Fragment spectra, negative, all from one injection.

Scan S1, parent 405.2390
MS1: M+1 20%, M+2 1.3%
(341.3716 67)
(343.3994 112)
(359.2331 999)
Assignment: The ion is C22H33N2O5-. (p = 0.91). RT = 67.8 min Collision energy 35.
Fragment ions: 359.2331 C21H31N2O3- (loss of CH2O2)

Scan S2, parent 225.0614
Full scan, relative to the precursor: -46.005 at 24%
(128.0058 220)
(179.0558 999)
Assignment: The ion is C7H13O8-. (p = 0.99). RT = 17.1 min Collision energy 35.
Fragment ions: 179.0558 C6H11O6- (loss of CH2O2)

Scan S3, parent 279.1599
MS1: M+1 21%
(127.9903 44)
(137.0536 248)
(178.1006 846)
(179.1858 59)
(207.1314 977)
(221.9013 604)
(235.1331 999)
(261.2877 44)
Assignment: The ion is C16H23O4-. (p = 0.91). RT = 76.8 min Collision energy 35.
Fragment ions: 178.1006 C11H14O2-• | 235.1331 C14H19O3- (loss of C2H4O)

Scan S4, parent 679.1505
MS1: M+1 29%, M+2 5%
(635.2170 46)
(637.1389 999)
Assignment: The ion is C30H31O18-. (p = 0.97). RT = 49.0 min Collision energy 35.
Fragment ions: 637.1389 C28H29O17- (loss of C2H2O)

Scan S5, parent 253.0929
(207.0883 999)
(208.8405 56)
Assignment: The ion is C9H17O8-. (p = 0.96). RT = 8.2 min Collision energy 35.
Fragment ions: 207.0883 C8H15O6- (loss of CH2O2)

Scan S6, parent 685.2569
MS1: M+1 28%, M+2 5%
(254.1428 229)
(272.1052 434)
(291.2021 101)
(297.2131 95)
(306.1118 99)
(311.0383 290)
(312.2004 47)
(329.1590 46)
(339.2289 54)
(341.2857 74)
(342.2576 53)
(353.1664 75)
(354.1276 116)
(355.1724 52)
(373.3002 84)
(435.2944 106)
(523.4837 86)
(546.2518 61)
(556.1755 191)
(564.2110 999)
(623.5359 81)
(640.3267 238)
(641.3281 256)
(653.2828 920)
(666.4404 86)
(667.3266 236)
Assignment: Best formula C36H41F3N2O6S as [M-H]-; not identified further. RT = 51.5 min Collision energy 35.
Fragment ions: 254.1428 C10H24NO4S- | 306.1118 C17H15F3NO- | 653.2828 C36H40F3N2O6- (loss of S)

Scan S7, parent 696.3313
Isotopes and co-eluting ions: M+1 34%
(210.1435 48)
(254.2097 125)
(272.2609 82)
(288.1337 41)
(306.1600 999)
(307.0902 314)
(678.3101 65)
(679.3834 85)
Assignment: Formula only (level 4): C38H44FN7O5, [M-H]-. RT = 75.3 min Collision energy 35.
Fragment ions: 254.2097 C11H24N7- | 307.0902 C18H12FN2O2-

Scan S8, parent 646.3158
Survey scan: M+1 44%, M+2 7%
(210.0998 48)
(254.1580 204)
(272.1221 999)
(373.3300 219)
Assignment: Formula only (level 4): C31H43F2N7O6, [M-H]-. RT = 70.9 min Collision energy 35.
Fragment ions: 210.0998 C8H12N5O2- | 272.1221 C12H16F2N3O2-

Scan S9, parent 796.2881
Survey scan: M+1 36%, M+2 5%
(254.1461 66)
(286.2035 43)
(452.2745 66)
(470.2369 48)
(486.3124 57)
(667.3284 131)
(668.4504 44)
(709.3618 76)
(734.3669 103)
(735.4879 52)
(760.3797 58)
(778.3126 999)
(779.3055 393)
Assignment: No confident match or formula. RT = 61.0 min Collision energy 35.

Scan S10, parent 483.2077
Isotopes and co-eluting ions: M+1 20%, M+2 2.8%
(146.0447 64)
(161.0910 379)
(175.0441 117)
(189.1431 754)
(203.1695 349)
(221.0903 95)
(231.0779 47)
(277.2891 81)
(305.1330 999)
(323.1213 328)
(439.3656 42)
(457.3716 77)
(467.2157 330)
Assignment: Formula only (level 4): ion C23H28FN8OS-; adduct uncertain. RT = 36.5 min Collision energy 35.
Fragment ions: 146.0447 C6H9FNS- | 175.0441 C10H6FNO-• | 189.1431 C9H21N2S-

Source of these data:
Listed for the study as a whole: Petroselinum crispum, blank sample
Mass spectrometer: LTQ-FT (Thermo Fisher Scientific)
This injection: treatment: cultivation shelf grown; cultivar: Paramount; tissue: root
Dataset: LC-MS analysis of parsley
